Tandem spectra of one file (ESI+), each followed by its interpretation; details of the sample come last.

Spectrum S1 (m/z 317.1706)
ABUNDANT (over 30%): 86.0969 [C5H12N+]. LESS ABUNDANT (5 to 30%): 115.0393 [C5H7O3+], 140.0706 [C7H10NO2+], 182.1178 [C10H16NO2+], 200.1282 [C10H18NO3+]. LOW ABUNDANCE (up to 5%): 87.0448, 90.0555, 114.0550 [C5H8NO2+], 132.1021 [C6H14NO2+], 158.0809, 186.0768, 189.0741, 228.1230, 289.1741.
-> C14H25N2O6+; most likely C14H24N2O6 as [M+H]+. No structure assigned. Likely class: Carboxylic acids and derivatives. Confidence 0.99. tR 2.2 min.

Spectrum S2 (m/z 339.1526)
ABUNDANT (over 30%): 225.1209 [C9H18N2NaO3+], 226.0679, 268.1151, 339.1526 [precursor]. LESS ABUNDANT (5 to 30%): 112.0369 [C3H7NNaO2+], 154.0845 [C6H13NNaO2+], 155.0314 [C5H8NaO4+], 211.0859, 250.1038. LOW ABUNDANCE (up to 5%): 114.9538, 128.1402, 155.0173, 262.8316, 303.3263.
-> C14H24N2NaO6+; most likely C14H24N2O6 as [M+Na]+. No structure assigned. Likely class: Carboxylic acids and derivatives. Confidence 0.98. tR 2.3 min.
Ranked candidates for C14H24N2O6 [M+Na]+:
- CC(C)CC(NC(=O)CCCC(=O)O)C(=O)NC(C)C(=O)O (in silico) (0.12)
- CC(C)CC(NC(=O)C(C)NC(=O)CCCC(=O)O)C(=O)O (in silico) (0.03)
- something else (0.85)

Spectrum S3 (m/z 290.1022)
ABUNDANT (over 30%): 164.0706 [C9H10NO2+], 290.1024 [precursor]. LESS ABUNDANT (5 to 30%): 68.0503 [C4H6N+], 107.0496 [C7H7O+], 119.0494 [C8H7O+], 123.0442 [C7H7O2+], 142.0499 [C6H8NO3+], 147.0441 [C9H7O2+], 165.0547 [C9H9O3+], 172.0751 [C11H10NO+], 176.0705 [C10H10NO2+], 177.0781 [C10H11NO2+•], 186.0908, 190.0864 [C11H12NO2+], 191.0945 [C11H13NO2+•], 198.0919 [C13H12NO+], 202.0861 [C12H12NO2+], 216.0656 [C12H10NO3+], 219.0882, 230.0810 [C13H12NO3+], 232.0963, 244.0954, 248.0908, 254.0805, 262.1072 [C14H16NO4+], 272.0914. LOW ABUNDANCE (up to 5%): 72.9201, 131.0494 [C9H7O+], 184.0760 [C12H10NO+], 188.0708 [C11H10NO2+], 218.0817 [C12H12NO3+], 244.0607 [C13H10NO4+].
-> Ion formula C15H16NO5+; adduct and structure open. Confidence 1.00. tR 2.3 min.

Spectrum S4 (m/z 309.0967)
ABUNDANT (over 30%): 107.0494 [C7H7O+], 129.0547 [C6H9O3+]. LESS ABUNDANT (5 to 30%): 57.0341 [C3H5O+], 101.0602 [C5H9O2+], 119.0491 [C8H7O+], 135.0442 [C8H7O2+]. LOW ABUNDANCE (up to 5%): 50.0071, 59.0203, 83.0495, 111.0446, 167.0340, 272.0682, 303.3247.
-> Ion formula C15H17O7+; adduct and structure open. Confidence 0.98. tR 2.3 min.

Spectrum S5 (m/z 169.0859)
ABUNDANT (over 30%): 81.0340 [C5H5O+], 151.0753 [C9H11O2+]. LESS ABUNDANT (5 to 30%): 123.0442 [C7H7O2+], 123.0806 [C8H11O+], 169.0863 [precursor]. LOW ABUNDANCE (up to 5%): 71.0499 [C4H7O+], 81.0707, 124.1125, 151.0391.
-> C9H13O3+; most likely C9H12O3 as [M+H]+. No structure assigned. Confidence 0.99. tR 2.3 min.
Ranked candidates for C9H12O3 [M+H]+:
- Furfuryl butyrate, CCCC(=O)OCc1ccco1 (0.34)
- something else (0.66)

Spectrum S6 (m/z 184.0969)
ABUNDANT (over 30%): 69.0705 [C5H9+], 86.0969 [C5H12N+], 99.0081 [C4H3O3+], 116.0345 [C4H6NO3+], 184.0966 [precursor]. LESS ABUNDANT (5 to 30%): 53.0028 [C3HO+], 128.0343 [C5H6NO3+], 138.0912 [C8H12NO+], 166.0863 [C9H12NO2+]. LOW ABUNDANCE (up to 5%): 70.0292, 71.0134, 85.0287.
-> Ion formula C9H14NO3+; adduct and structure open. May be an in-source fragment. Confidence 1.00. tR 2.3 min.

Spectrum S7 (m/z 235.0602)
ABUNDANT (over 30%): 161.0595 [C10H9O2+], 179.0342 [C9H7O4+], 179.0705 [C10H11O3+], 189.0546 [C11H9O3+], 207.0650 [C11H11O4+], 235.0596 [precursor]. LESS ABUNDANT (5 to 30%): 57.0705, 69.0341 [C4H5O+], 91.0545 [C7H7+], 105.0702 [C8H9+], 115.0542 [C9H7+], 116.9665, 117.0698 [C9H9+], 120.0808, 121.0844, 123.0440 [C7H7O2+], 125.0239 [C6H5O3+], 133.0647 [C9H9O+], 137.0599 [C8H9O2+], 143.0490 [C10H7O+], 145.0647 [C10H9O+], 147.0439 [C9H7O2+], 151.0393 [C8H7O3+], 151.0752 [C9H11O2+], 163.0753 [C10H11O2+], 165.0545 [C9H9O3+], 171.0441 [C11H7O2+], 179.1063, 189.0891, 191.0176, 193.0501 [C10H9O4+], 217.0490. LOW ABUNDANCE (up to 5%): 59.9526, 118.0461, 139.9824, 175.0755.
-> Formula only (level 4): C12H10O5, [M+H]+. tR 2.3 min.

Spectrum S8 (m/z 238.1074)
ABUNDANT (over 30%): 120.0810 [C8H10N+]. LESS ABUNDANT (5 to 30%): 125.0599 [C7H9O2+], 166.0861 [C9H12NO2+], 192.1019 [C11H14NO2+], 220.0973 [C12H14NO3+]. LOW ABUNDANCE (up to 5%): 105.0703, 124.0757, 150.0912, 152.0708 [C8H10NO2+], 178.0865, 220.1405, 238.1050.
-> C12H16NO4+; most likely C12H15NO4 as [M+H]+. No structure assigned. Likely class: Carboxylic acids and derivatives. Confidence 0.97. tR 2.3 min.
Ranked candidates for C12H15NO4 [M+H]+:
- N-lactoyl-phenylalanine, CC(O)C(=O)NC(Cc1ccccc1)C(=O)O (0.27)
- something else (0.73)

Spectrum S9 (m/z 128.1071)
ABUNDANT (over 30%): 55.0185 [C3H3O+], 72.0450 [C3H6NO+], 128.1071 [precursor]. LESS ABUNDANT (5 to 30%): 58.0295 [C2H4NO+], 69.0704 [C5H9+], 72.0814 [C4H10N+], 83.0860 [C6H11+]. LOW ABUNDANCE (up to 5%): 55.0548, 60.0450, 82.0656 [C5H8N+], 85.0527, 86.0606, 86.0968, 111.0811.
-> Ion formula C7H14NO+; adduct and structure open. Likely class: Carboxylic acids and derivatives. Confidence 1.00. tR 2.3 min.

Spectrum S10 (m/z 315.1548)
ABUNDANT (over 30%): 133.0649 [C9H9O+], 156.0655 [C7H10NO3+], 183.0763 [C8H11N2O3+]. LESS ABUNDANT (5 to 30%): 60.0451 [C2H6NO+], 86.0969 [C5H12N+], 110.0603 [C6H8NO+], 140.0706 [C7H10NO2+], 166.0499 [C8H8NO3+], 184.0605 [C8H10NO4+]. LOW ABUNDANCE (up to 5%): 69.0341, 69.0704, 86.0240, 112.0757, 138.0551, 155.0819, 221.1031, 251.1396, 269.1497 [C13H21N2O4+], 283.1081.
-> Best ion formula, uncertain: C14H23N2O6+. Confidence 0.76. tR 2.4 min.

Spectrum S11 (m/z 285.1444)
ABUNDANT (over 30%): 86.0969 [C5H12N+], 126.0551 [C6H8NO2+], 144.0656 [C6H10NO3+], 154.0499 [C7H8NO3+], 171.0764 [C7H11N2O3+], 239.1389 [C12H19N2O3+]. LESS ABUNDANT (5 to 30%): 55.0549 [C4H7+], 69.0705 [C5H9+], 98.0605 [C5H8NO+], 114.0551 [C5H8NO2+], 168.1019 [C9H14NO2+], 223.0866, 267.1122. LOW ABUNDANCE (up to 5%): 154.0865, 211.0871, 221.1285, 249.1022.
-> Best ion formula, uncertain: C13H21N2O5+. Confidence 0.55. tR 2.4 min.
Ranked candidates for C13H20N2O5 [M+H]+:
- CCC(C)C(NC(=O)CCN1C(=O)CCC1=O)C(=O)O (0.06)
- CCC(C)C(NC(=O)C(C)N1C(=O)CCC1=O)C(=O)O (0.04)
- something else (0.90)

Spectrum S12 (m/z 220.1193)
ABUNDANT (over 30%): 69.0705 [C5H9+], 152.0567 [C5H6N5O+], 164.0566 [C6H6N5O+]. LESS ABUNDANT (5 to 30%): 220.1187 [precursor]. LOW ABUNDANCE (up to 5%): 192.1019.
-> C10H14N5O+; most likely C10H13N5O as [M+H]+. No structure assigned. Confidence 0.97. tR 2.4 min.
Ranked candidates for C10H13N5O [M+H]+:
- 8-oxo-isopentenyladenine, CC(C)=CCNc1ncnc2[nH]c(=O)[nH]c12 (0.42)
- 6-(3-methylbut-2-enylimino)-3,5-dihydropurin-2-one, CC(C)=CCN=C1NC(=O)NC2=NC=NC21 (0.18)
- something else (0.40)

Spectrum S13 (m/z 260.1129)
ABUNDANT (over 30%): 69.0705 [C5H9+], 86.0969 [C5H12N+], 100.0397 [C4H6NO2+], 101.0237 [C4H5O3+], 128.0344 [C5H6NO3+], 168.1018 [C9H14NO2+], 196.0967 [C10H14NO3+], 214.1073 [C10H16NO4+]. LESS ABUNDANT (5 to 30%): 55.0185 [C3H3O+], 57.0706 [C4H9+], 73.0289 [C3H5O2+], 84.0448 [C4H6NO+], 102.0555 [C4H8NO2+], 103.0544 [C8H7+], 112.0396 [C5H6NO2+], 116.9663, 130.0498 [C5H8NO3+], 186.0910, 214.0857, 242.0804, 242.1039. LOW ABUNDANCE (up to 5%): 85.0647 [C5H9O+], 91.0542 [C7H7+], 107.0491, 115.0751 [C6H11O2+], 123.0438, 130.0858, 131.0492, 132.1019, 140.0342, 140.1068 [C8H14NO+], 148.0600 [C5H10NO4+], 193.0148, 196.0756, 216.1013, 232.0970.
-> C11H18NO6+; most likely C11H17NO6 as [M+H]+. No structure assigned. Likely class: Carboxylic acids and derivatives. Confidence 0.95. tR 2.4 min.
Ranked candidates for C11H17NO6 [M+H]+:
- CCC(C)C(NC(=O)C(=O)CCC(=O)O)C(=O)O (in silico) (0.19)
- something else (0.81)

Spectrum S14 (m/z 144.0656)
ABUNDANT (over 30%): 98.0604 [C5H8NO+]. LESS ABUNDANT (5 to 30%): 55.0549 [C4H7+], 70.0657 [C4H8N+], 144.0658 [precursor].
-> C6H10NO3+; most likely C6H9NO3 as [M+H]+. No structure assigned. Confidence 0.95. tR 2.4 min.

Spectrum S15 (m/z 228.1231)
ABUNDANT (over 30%): 86.0969 [C5H12N+], 114.0552 [C5H8NO2+], 182.1175 [C10H16NO2+]. LESS ABUNDANT (5 to 30%): 61.0113, 69.0705 [C5H9+], 115.0393 [C5H7O3+]. LOW ABUNDANCE (up to 5%): 69.0342, 73.0653, 74.0242, 86.0605 [C4H8NO+], 87.0443, 97.0651, 98.0605, 115.0755, 126.0551, 130.0864, 140.0706, 144.0657, 220.0836, 228.1239 [precursor].
-> Ion formula C11H18NO4+; adduct and structure open. Likely class: Carboxylic acids and derivatives. Confidence 1.00. tR 2.4 min.
Ranked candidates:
- CCC(C)C(C(=O)O)N1C(=O)CC(C)C1=O as [M+H]+ (0.06)
- CCC(C)C(NC(=O)C(C)CC(=O)O)C(=O)O as [M+H-H2O]+ (in silico) (0.04)
- something else (0.90)

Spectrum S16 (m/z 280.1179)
ABUNDANT (over 30%): 91.0547 [C7H7+], 98.0604 [C5H8NO+], 144.0655 [C6H10NO3+]. LESS ABUNDANT (5 to 30%): 116.0708 [C5H10NO2+], 162.0760 [C6H12NO4+]. LOW ABUNDANCE (up to 5%): 120.0810, 206.1366, 234.1330.
-> C14H18NO5+; most likely C14H17NO5 as [M+H]+. No structure assigned. Likely class: Carboxylic acids and derivatives. Confidence 0.96. tR 2.4 min.
Ranked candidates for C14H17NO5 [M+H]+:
- 2-[(2-phenylacetyl)amino]hexanedioic acid, O=C(O)CCCC(NC(=O)Cc1ccccc1)C(=O)O (0.16)
- 5-[[(1S)-1-carboxy-2-phenylethyl]amino]-5-oxopentanoic acid, O=C(O)CCCC(=O)NC(Cc1ccccc1)C(=O)O (0.03)
- something else (0.81)

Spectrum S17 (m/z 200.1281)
ABUNDANT (over 30%): 86.0969 [C5H12N+]. LESS ABUNDANT (5 to 30%): 61.0113, 69.0704 [C5H9+], 87.0446 [C4H7O2+], 114.0551 [C5H8NO2+], 115.0391 [C5H7O3+], 154.1224 [C9H16NO+], 182.1180 [C10H16NO2+]. LOW ABUNDANCE (up to 5%): 74.0970 [C4H12N+], 75.1004, 172.0759, 200.1282 [precursor].
-> Ion formula C10H18NO3+; adduct and structure open. Confidence 1.00. tR 2.4 min.

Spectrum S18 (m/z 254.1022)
ABUNDANT (over 30%): 138.0549 [C7H8NO2+], 180.1018 [C10H14NO2+], 208.0964 [C11H14NO3+]. LESS ABUNDANT (5 to 30%): 55.0549 [C4H7+], 72.0813 [C4H10N+], 83.0498 [C5H7O+], 120.0810 [C8H10N+], 124.0756 [C7H10NO+], 132.0810 [C9H10N+], 148.0745, 162.0914 [C10H12NO+], 166.0861 [C9H12NO2+], 190.0856, 194.0817 [C10H12NO3+], 208.1326, 212.0913 [C10H14NO4+], 224.2663, 254.1029 [precursor]. LOW ABUNDANCE (up to 5%): 69.0702 [C5H9+], 75.8875, 86.0969, 110.0604 [C6H8NO+], 134.0967, 136.0757, 140.0344 [C6H6NO3+], 140.0461, 140.1829, 150.0911, 162.9980, 166.0490, 195.0646, 236.1286.
-> C12H16NO5+; most likely C12H15NO5 as [M+H]+. No structure assigned. Confidence 0.96. tR 2.4 min.

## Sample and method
Listed for the study as a whole: Botrytis cinerea, Bacillus subtilis
MS platform: Q Exactive HF
Method: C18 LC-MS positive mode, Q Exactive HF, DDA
Project: Botrytis-Bacillus - Interaction
Keywords: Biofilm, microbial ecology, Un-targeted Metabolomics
